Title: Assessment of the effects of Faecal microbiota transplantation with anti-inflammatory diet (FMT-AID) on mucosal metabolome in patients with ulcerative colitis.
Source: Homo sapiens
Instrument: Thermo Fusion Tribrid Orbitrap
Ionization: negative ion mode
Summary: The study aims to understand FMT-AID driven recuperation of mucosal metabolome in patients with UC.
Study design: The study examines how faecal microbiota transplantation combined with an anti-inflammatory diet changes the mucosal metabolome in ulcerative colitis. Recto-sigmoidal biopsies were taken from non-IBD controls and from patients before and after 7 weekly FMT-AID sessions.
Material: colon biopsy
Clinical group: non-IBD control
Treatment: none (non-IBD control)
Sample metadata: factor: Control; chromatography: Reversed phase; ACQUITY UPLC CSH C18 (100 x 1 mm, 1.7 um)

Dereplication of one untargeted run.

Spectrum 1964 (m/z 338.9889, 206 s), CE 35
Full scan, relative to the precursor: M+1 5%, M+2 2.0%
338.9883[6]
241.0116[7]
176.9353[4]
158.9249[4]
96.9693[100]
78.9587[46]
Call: Ion C6H13O12P2-, likely [M-H]- of C6H14O12P2; structure open. (p = 0.99).
Chance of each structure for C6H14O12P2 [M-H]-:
- Fosfructose, O=P(O)(O)OCC1OC(O)(COP(=O)(O)O)C(O)C1O (30%)
- 1,6-di-O-phosphono-fructose, O=C(COP(=O)(O)O)C(O)C(O)C(O)COP(=O)(O)O (14%)
- Fructose 2,6-bisphosphate, O=P(O)(O)OCC1OC(CO)(OP(=O)(O)O)C(O)C1O (13%)
- something else (43%)
Annotated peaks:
- 338.9883 C6H13O12P2- precursor
- 241.0116 C6H10O8P-
- 96.9693 H2O4P-
- 78.9587 O3P-

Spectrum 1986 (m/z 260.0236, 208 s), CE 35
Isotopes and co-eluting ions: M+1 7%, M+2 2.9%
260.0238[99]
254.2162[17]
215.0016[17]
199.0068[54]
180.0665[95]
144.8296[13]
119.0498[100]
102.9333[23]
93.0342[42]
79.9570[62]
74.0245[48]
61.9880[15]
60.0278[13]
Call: Ion formula C9H10NO6S-; adduct and structure open. Class: Carboxylic acids and derivatives. (p = 1.00).
Annotated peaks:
- 260.0238 C9H10NO6S- precursor
- 215.0016 C8H7O5S-
- 199.0068 C8H7O4S-
- 180.0665 C9H10NO3-
- 119.0498 C8H7O-
- 93.0342 C6H5O-
- 74.0245 C2H4NO2-

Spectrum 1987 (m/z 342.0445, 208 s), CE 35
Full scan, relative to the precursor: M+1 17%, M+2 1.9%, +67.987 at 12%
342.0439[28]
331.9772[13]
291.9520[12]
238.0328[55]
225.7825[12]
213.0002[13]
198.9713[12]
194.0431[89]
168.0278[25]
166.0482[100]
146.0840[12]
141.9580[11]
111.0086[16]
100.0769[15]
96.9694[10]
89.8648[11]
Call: Ion C11H13NNaO10-, likely [M+Na-2H]- of C11H15NO10; structure open. Class: Carboxylic acids and derivatives. Another ion of the same compound would help confirm this. (p = 0.93).
Annotated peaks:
- 342.0439 C11H13NNaO10- precursor
- 238.0328 C8H9NNaO6-
- 198.9713 CH4NaO10-
- 194.0431 C7H9NNaO4-
- 168.0278 C5H7NNaO4-
- 166.0482 C6H9NNaO3-
- 111.0086 C5H3O3-
- 100.0769 C5H10NO-

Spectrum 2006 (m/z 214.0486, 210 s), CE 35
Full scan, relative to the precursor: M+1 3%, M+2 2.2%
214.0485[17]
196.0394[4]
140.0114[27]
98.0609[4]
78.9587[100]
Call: Ion formula C5H13NO6P-; adduct and structure open. (p = 0.99).
Annotated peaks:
- 214.0485 C5H13NO6P- precursor
- 140.0114 C2H7NO4P-
- 98.0609 C5H8NO-
- 78.9587 O3P-

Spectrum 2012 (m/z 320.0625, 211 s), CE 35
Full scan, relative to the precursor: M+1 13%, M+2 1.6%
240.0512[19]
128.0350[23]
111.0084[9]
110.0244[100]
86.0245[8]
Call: Ion C11H14NO10-, likely [M-H]- of C11H15NO10; structure open. (p = 1.00).
Chance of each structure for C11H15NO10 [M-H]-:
- O=C(O)CCC(NC(=O)CC(O)(CC(=O)O)C(=O)O)C(=O)O (47%)
- O=C(O)CCC(NC(=O)C(O)(CC(=O)O)CC(=O)O)C(=O)O (30%)
- something else (23%)
Annotated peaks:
- 240.0512 C10H10NO6-
- 128.0350 C5H6NO3-
- 111.0084 C5H3O3-
- 110.0244 C5H4NO2-
- 86.0245 C3H4NO2-

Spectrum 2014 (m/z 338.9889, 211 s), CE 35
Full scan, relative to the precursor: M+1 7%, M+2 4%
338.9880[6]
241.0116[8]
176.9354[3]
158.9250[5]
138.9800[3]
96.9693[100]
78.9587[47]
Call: Ion C6H13O12P2-, likely [M-H]- of C6H14O12P2; structure open. (p = 0.99).
Chance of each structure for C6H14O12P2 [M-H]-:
- Fosfructose, O=P(O)(O)OCC1OC(O)(COP(=O)(O)O)C(O)C1O (30%)
- 1,6-di-O-phosphono-fructose, O=C(COP(=O)(O)O)C(O)C(O)C(O)COP(=O)(O)O (14%)
- Fructose 2,6-bisphosphate, O=P(O)(O)OCC1OC(CO)(OP(=O)(O)O)C(O)C1O (13%)
- something else (43%)
Annotated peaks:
- 338.9880 C6H13O12P2- precursor
- 241.0116 C6H10O8P-
- 96.9693 H2O4P-
- 78.9587 O3P-

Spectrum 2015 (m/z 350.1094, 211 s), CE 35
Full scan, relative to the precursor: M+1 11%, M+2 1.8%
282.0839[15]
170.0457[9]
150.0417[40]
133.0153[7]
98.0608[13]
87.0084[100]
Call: Ion C13H20NO10-, likely [M-H]- of C13H21NO10; structure open. (p = 0.96).
Chance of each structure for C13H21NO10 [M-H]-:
- N-Acetyl-9-O-acetylneuraminic acid, CC(=O)NC1C(O)CC(O)(C(=O)O)OC1C(O)C(O)COC(C)=O (47%)
- 7-O-Acetyl-N-acetylneuraminic acid, CC(=O)NC1C(O)CC(O)(C(=O)O)OC1C(OC(C)=O)C(O)CO (10%)
- CC(=O)NC(C(O)CC(=O)C(=O)O)C(O)C(O)C(O)COC(C)=O (5%)
- CC(=O)NC1C(O)CC(O)(C(=O)O)OC1C(O)C(CO)OC(C)=O (4%)
- CC(=O)NC1C(OC(C)=O)CC(O)(C(=O)O)OC1C(O)C(O)CO (3%)
- something else (31%)
Annotated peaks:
- 170.0457 C7H8NO4-
- 98.0608 C5H8NO-
- 87.0084 C3H3O3-

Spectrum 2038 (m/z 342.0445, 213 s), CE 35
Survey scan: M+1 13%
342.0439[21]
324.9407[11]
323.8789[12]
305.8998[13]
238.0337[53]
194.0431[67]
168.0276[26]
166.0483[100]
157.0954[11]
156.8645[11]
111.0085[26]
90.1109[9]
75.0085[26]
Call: Ion C11H13NNaO10-, likely [M+Na-2H]- of C11H15NO10; structure open. Another ion of the same compound would help confirm this. (p = 0.93).
Annotated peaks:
- 342.0439 C11H13NNaO10- precursor
- 238.0337 C8H9NNaO6-
- 194.0431 C7H9NNaO4-
- 168.0276 C5H7NNaO4-
- 166.0483 C6H9NNaO3-
- 111.0085 C5H3O3-
- 75.0085 C2H3O3-

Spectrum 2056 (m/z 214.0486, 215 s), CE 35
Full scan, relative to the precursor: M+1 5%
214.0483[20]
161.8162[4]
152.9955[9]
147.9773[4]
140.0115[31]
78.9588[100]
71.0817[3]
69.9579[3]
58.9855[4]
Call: Ion formula C5H13NO6P-; adduct and structure open. (p = 1.00).
Annotated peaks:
- 214.0483 C5H13NO6P- precursor
- 152.9955 C3H6O5P-
- 140.0115 C2H7NO4P-
- 78.9588 O3P-

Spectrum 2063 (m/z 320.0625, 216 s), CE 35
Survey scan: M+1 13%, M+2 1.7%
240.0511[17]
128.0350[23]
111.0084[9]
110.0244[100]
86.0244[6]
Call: Ion C11H14NO10-, likely [M-H]- of C11H15NO10; structure open. (p = 1.00).
Chance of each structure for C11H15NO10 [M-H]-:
- O=C(O)CCC(NC(=O)CC(O)(CC(=O)O)C(=O)O)C(=O)O (47%)
- O=C(O)CCC(NC(=O)C(O)(CC(=O)O)CC(=O)O)C(=O)O (30%)
- something else (23%)
Annotated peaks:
- 240.0511 C10H10NO6-
- 128.0350 C5H6NO3-
- 111.0084 C5H3O3-
- 110.0244 C5H4NO2-
- 86.0244 C3H4NO2-

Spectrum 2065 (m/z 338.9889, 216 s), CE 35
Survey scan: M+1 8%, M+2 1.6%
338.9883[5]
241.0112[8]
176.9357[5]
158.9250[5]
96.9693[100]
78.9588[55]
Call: Ion C6H13O12P2-, likely [M-H]- of C6H14O12P2; structure open. (p = 0.99).
Chance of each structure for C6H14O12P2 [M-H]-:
- Fosfructose, O=P(O)(O)OCC1OC(O)(COP(=O)(O)O)C(O)C1O (30%)
- 1,6-di-O-phosphono-fructose, O=C(COP(=O)(O)O)C(O)C(O)C(O)COP(=O)(O)O (14%)
- Fructose 2,6-bisphosphate, O=P(O)(O)OCC1OC(CO)(OP(=O)(O)O)C(O)C1O (13%)
- something else (43%)
Annotated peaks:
- 338.9883 C6H13O12P2- precursor
- 241.0112 C6H10O8P-
- 96.9693 H2O4P-
- 78.9588 O3P-

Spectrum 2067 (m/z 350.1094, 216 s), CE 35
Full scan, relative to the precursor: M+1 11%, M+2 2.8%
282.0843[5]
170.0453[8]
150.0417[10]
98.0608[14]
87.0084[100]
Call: Ion C13H20NO10-, likely [M-H]- of C13H21NO10; structure open. (p = 0.97).
Chance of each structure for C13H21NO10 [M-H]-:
- N-Acetyl-9-O-acetylneuraminic acid, CC(=O)NC1C(O)CC(O)(C(=O)O)OC1C(O)C(O)COC(C)=O (47%)
- 7-O-Acetyl-N-acetylneuraminic acid, CC(=O)NC1C(O)CC(O)(C(=O)O)OC1C(OC(C)=O)C(O)CO (10%)
- CC(=O)NC(C(O)CC(=O)C(=O)O)C(O)C(O)C(O)COC(C)=O (5%)
- CC(=O)NC1C(O)CC(O)(C(=O)O)OC1C(O)C(CO)OC(C)=O (4%)
- CC(=O)NC1C(OC(C)=O)CC(O)(C(=O)O)OC1C(O)C(O)CO (3%)
- something else (31%)
Annotated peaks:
- 170.0453 C7H8NO4-
- 98.0608 C5H8NO-
- 87.0084 C3H3O3-

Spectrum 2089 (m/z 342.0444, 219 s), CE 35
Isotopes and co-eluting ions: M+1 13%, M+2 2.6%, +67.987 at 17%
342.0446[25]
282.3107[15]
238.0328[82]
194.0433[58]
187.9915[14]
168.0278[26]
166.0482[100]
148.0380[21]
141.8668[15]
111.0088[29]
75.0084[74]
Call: Ion C11H13NNaO10-, likely [M+Na-2H]- of C11H15NO10; structure open. Another ion of the same compound would help confirm this. (p = 0.93).
Annotated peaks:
- 342.0446 C11H13NNaO10- precursor
- 238.0328 C8H9NNaO6-
- 194.0433 C7H9NNaO4-
- 168.0278 C5H7NNaO4-
- 166.0482 C6H9NNaO3-
- 148.0380 C6H7NNaO2-
- 111.0088 C5H3O3-
- 75.0084 C2H3O3-

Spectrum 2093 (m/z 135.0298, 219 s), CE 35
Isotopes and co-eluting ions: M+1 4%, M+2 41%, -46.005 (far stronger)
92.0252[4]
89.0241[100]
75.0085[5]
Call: Ion formula C4H7O5-; adduct and structure open. Possibly formed in the source. (p = 1.00).
Annotated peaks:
- 89.0241 C3H5O3-
- 75.0085 C2H3O3-

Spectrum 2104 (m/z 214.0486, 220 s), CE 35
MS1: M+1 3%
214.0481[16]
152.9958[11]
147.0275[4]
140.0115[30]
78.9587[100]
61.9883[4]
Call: Ion formula C5H13NO6P-; adduct and structure open. Class: Glycerophospholipids. (p = 1.00).
Annotated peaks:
- 214.0481 C5H13NO6P- precursor
- 152.9958 C3H6O5P-
- 140.0115 C2H7NO4P-
- 78.9587 O3P-

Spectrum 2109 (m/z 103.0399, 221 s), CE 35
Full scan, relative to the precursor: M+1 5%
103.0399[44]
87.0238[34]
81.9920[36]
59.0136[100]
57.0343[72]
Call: Ion formula C4H7O3-; adduct and structure open. (p = 0.92).
Annotated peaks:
- 103.0399 C4H7O3- precursor
- 59.0136 C2H3O2-
- 57.0343 C3H5O-

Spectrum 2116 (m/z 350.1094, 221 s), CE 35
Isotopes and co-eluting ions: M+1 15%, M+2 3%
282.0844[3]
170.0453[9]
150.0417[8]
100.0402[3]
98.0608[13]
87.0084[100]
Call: Ion C13H20NO10-, likely [M-H]- of C13H21NO10; structure open. (p = 0.97).
Chance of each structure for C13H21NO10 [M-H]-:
- N-Acetyl-9-O-acetylneuraminic acid, CC(=O)NC1C(O)CC(O)(C(=O)O)OC1C(O)C(O)COC(C)=O (47%)
- 7-O-Acetyl-N-acetylneuraminic acid, CC(=O)NC1C(O)CC(O)(C(=O)O)OC1C(OC(C)=O)C(O)CO (10%)
- CC(=O)NC(C(O)CC(=O)C(=O)O)C(O)C(O)C(O)COC(C)=O (5%)
- CC(=O)NC1C(O)CC(O)(C(=O)O)OC1C(O)C(CO)OC(C)=O (4%)
- CC(=O)NC1C(OC(C)=O)CC(O)(C(=O)O)OC1C(O)C(O)CO (3%)
- something else (31%)
Annotated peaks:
- 170.0453 C7H8NO4-
- 98.0608 C5H8NO-
- 87.0084 C3H3O3-

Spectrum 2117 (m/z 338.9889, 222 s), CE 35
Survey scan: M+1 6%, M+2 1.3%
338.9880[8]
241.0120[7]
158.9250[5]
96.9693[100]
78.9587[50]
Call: Ion C6H13O12P2-, likely [M-H]- of C6H14O12P2; structure open. Class: Organooxygen compounds. (p = 0.99).
Chance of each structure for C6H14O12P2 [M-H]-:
- Fosfructose, O=P(O)(O)OCC1OC(O)(COP(=O)(O)O)C(O)C1O (30%)
- 1,6-di-O-phosphono-fructose, O=C(COP(=O)(O)O)C(O)C(O)C(O)COP(=O)(O)O (14%)
- Fructose 2,6-bisphosphate, O=P(O)(O)OCC1OC(CO)(OP(=O)(O)O)C(O)C1O (13%)
- something else (43%)
Annotated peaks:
- 338.9880 C6H13O12P2- precursor
- 241.0120 C6H10O8P-
- 96.9693 H2O4P-
- 78.9587 O3P-

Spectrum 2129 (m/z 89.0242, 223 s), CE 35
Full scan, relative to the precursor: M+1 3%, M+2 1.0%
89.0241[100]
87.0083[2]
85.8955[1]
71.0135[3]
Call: Ion formula C3H5O3-; adduct and structure open. Possibly formed in the source. (p = 0.98).
Annotated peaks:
- 89.0241 C3H5O3- precursor
- 71.0135 C3H3O2-

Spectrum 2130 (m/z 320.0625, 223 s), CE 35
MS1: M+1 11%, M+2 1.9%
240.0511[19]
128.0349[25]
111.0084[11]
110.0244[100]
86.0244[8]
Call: Ion C11H14NO10-, likely [M-H]- of C11H15NO10; structure open. (p = 1.00).
Chance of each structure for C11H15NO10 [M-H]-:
- O=C(O)CCC(NC(=O)CC(O)(CC(=O)O)C(=O)O)C(=O)O (47%)
- O=C(O)CCC(NC(=O)C(O)(CC(=O)O)CC(=O)O)C(=O)O (30%)
- something else (23%)
Annotated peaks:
- 240.0511 C10H10NO6-
- 128.0349 C5H6NO3-
- 111.0084 C5H3O3-
- 110.0244 C5H4NO2-
- 86.0244 C3H4NO2-

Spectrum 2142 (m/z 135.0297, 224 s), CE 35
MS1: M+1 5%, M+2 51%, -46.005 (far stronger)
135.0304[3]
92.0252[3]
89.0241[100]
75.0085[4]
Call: Ion formula C4H7O5-; adduct and structure open. Possibly formed in the source. (p = 1.00).
Annotated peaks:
- 135.0304 C4H7O5- precursor
- 89.0241 C3H5O3-
- 75.0085 C2H3O3-

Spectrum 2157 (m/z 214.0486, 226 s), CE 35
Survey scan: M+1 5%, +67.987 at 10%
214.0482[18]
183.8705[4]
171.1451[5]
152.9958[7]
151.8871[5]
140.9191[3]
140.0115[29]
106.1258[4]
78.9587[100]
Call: Ion formula C5H13NO6P-; adduct and structure open. (p = 1.00).
Annotated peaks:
- 214.0482 C5H13NO6P- precursor
- 152.9958 C3H6O5P-
- 140.0115 C2H7NO4P-
- 78.9587 O3P-

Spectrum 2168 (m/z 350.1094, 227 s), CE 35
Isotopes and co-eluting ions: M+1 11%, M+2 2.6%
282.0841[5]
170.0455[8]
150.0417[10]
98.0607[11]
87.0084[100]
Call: Ion C13H20NO10-, likely [M-H]- of C13H21NO10; structure open. (p = 0.97).
Chance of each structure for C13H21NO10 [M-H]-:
- N-Acetyl-9-O-acetylneuraminic acid, CC(=O)NC1C(O)CC(O)(C(=O)O)OC1C(O)C(O)COC(C)=O (47%)
- 7-O-Acetyl-N-acetylneuraminic acid, CC(=O)NC1C(O)CC(O)(C(=O)O)OC1C(OC(C)=O)C(O)CO (10%)
- CC(=O)NC(C(O)CC(=O)C(=O)O)C(O)C(O)C(O)COC(C)=O (5%)
- CC(=O)NC1C(O)CC(O)(C(=O)O)OC1C(O)C(CO)OC(C)=O (4%)
- CC(=O)NC1C(OC(C)=O)CC(O)(C(=O)O)OC1C(O)C(O)CO (3%)
- something else (31%)
Annotated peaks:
- 170.0455 C7H8NO4-
- 98.0607 C5H8NO-
- 87.0084 C3H3O3-

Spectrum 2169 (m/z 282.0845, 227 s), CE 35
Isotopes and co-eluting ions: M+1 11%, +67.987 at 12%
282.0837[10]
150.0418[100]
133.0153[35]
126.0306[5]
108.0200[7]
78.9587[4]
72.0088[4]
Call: C10H13N5O5, seen as [M-H]-. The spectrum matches Guanosine, N=c1nc(O)c2ncn(C3OC(CO)C(O)C3O)c2[nH]1 (MSI level 2).
Annotated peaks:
- 282.0837 C10H12N5O5- precursor
- 150.0418 C5H4N5O- from *n1cnc2c(O)nc(=N)[nH]c21
- 126.0306 C4H4N3O2-
- 108.0200 C4H2N3O-

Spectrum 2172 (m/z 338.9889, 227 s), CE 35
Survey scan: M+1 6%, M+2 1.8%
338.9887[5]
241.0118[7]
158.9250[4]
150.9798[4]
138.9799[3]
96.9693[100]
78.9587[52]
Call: Ion C6H13O12P2-, likely [M-H]- of C6H14O12P2; structure open. (p = 0.99).
Chance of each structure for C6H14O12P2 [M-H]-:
- Fosfructose, O=P(O)(O)OCC1OC(O)(COP(=O)(O)O)C(O)C1O (30%)
- 1,6-di-O-phosphono-fructose, O=C(COP(=O)(O)O)C(O)C(O)C(O)COP(=O)(O)O (14%)
- Fructose 2,6-bisphosphate, O=P(O)(O)OCC1OC(CO)(OP(=O)(O)O)C(O)C1O (13%)
- something else (43%)
Annotated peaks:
- 338.9887 C6H13O12P2- precursor
- 241.0118 C6H10O8P-
- 96.9693 H2O4P-
- 78.9587 O3P-

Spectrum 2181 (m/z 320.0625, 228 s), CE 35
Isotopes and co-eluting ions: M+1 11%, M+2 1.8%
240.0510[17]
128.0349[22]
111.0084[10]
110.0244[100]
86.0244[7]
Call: Ion C11H14NO10-, likely [M-H]- of C11H15NO10; structure open. (p = 1.00).
Chance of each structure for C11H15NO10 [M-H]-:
- O=C(O)CCC(NC(=O)CC(O)(CC(=O)O)C(=O)O)C(=O)O (47%)
- O=C(O)CCC(NC(=O)C(O)(CC(=O)O)CC(=O)O)C(=O)O (30%)
- something else (23%)
Annotated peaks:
- 240.0510 C10H10NO6-
- 128.0349 C5H6NO3-
- 111.0084 C5H3O3-
- 110.0244 C5H4NO2-
- 86.0244 C3H4NO2-

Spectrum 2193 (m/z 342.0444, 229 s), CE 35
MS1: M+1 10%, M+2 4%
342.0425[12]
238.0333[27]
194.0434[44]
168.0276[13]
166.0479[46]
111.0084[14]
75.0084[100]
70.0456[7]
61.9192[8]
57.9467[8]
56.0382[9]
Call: Ion C11H13NNaO10-, likely [M+Na-2H]- of C11H15NO10; structure open. Class: Carboxylic acids and derivatives. Another ion of the same compound would help confirm this. (p = 0.93).
Annotated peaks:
- 342.0425 C11H13NNaO10- precursor
- 238.0333 C8H9NNaO6-
- 194.0434 C7H9NNaO4-
- 168.0276 C5H7NNaO4-
- 166.0479 C6H9NNaO3-
- 111.0084 C5H3O3-
- 75.0084 C2H3O3-

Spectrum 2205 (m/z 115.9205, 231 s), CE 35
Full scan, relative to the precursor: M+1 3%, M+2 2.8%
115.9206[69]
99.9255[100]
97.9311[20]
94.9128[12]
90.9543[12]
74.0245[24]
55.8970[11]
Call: Unassigned.

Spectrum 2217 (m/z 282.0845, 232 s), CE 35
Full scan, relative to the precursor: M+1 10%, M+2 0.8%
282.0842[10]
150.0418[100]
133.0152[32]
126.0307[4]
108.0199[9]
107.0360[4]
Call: [M-H]- of Guanosine (C10H13N5O5); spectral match. N=c1nc(O)c2ncn(C3OC(CO)C(O)C3O)c2[nH]1.
Annotated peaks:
- 282.0842 C10H12N5O5- precursor
- 150.0418 C5H4N5O- from *n1cnc2c(O)nc(=N)[nH]c21
- 126.0307 C4H4N3O2-
- 108.0199 C4H2N3O-
- 107.0360 C4H3N4-
